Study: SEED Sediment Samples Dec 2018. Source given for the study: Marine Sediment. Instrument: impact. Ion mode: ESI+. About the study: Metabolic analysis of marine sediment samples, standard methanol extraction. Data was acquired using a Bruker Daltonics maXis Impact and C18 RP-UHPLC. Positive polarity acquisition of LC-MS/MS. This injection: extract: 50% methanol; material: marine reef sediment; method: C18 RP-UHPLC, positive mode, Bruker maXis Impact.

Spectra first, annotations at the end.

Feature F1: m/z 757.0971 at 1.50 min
136.0721 <22%> C3H10N3O3+;
140.0687 <7%>;
622.0216 <4%>;
644.0116 <100%> C19H11FN7O18+;
645.0153 <15%>;
677.9821 <4%>
Feature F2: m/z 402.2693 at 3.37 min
89.0583 <61%>;
90.0625 <6%>;
103.0745 <100%> C5H11O2+;
115.9557 <4%>;
133.0852 <58%> C6H13O3+;
134.0877 <4%>;
147.0999 <28%>;
177.1087 <12%>;
178.1104 <3%>;
218.9185 <3%>;
297.1896 <4%>;
385.2426 <13%> C17H37O9+ loss of NH3;
386.2516 <4%>
Feature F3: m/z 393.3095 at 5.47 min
81.0695 <5%> C6H9+;
95.0839 <6%>;
107.0849 <4%>;
109.1001 <5%> C8H13+;
121.0995 <4%>;
123.1157 <7%> C9H15+;
135.1150 <3%>;
147.1151 <3%>;
149.1302 <6%>;
161.1322 <5%> C12H17+;
165.1251 <4%>;
231.2071 <5%> C12H27N2O2+;
238.2535 <4%>;
249.2218 <6%> C17H29O+;
266.2467 <100%> C17H32NO+;
267.2515 <20%>;
268.2519 <4%>;
283.2745 <3%>;
357.2902 <6%> C23H37N2O+ loss of 2 H2O;
375.2994 <59%> C23H39N2O2+ loss of H2O;
376.3042 <16%>;
393.3095 <52%> C23H41N2O3+ (precursor)
Feature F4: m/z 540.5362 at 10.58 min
184.8888 <7%>;
196.8651 <5%>;
256.2633 <93%> C16H34NO+;
257.2685 <21%>;
274.2706 <7%>;
281.2968 <10%>;
282.2784 <11%> C18H36NO+;
283.2626 <39%> C18H35O2+;
284.2935 <43%> C18H38NO+;
285.2654 <5%>;
302.3109 <6%>;
311.2932 <79%> C20H39O2+;
312.2944 <19%>;
313.3025 <5%>;
371.1611 <8%>;
537.3331 <5%>;
540.5335 <100%> C34H70NO3+ (precursor)

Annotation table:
F1 (757.0971): Ion C22H23F2N8O20+; neutral C22H22F2N8O20, RDBE 15; structure open.
F2 (402.2693): Composition C17H40NO9+; not identified further. Another ion of the same compound would help confirm this.
F3 (393.3095): Composition C23H41N2O3+; not identified further.
F4 (540.5362): Composition C34H70NO3+; not identified further.
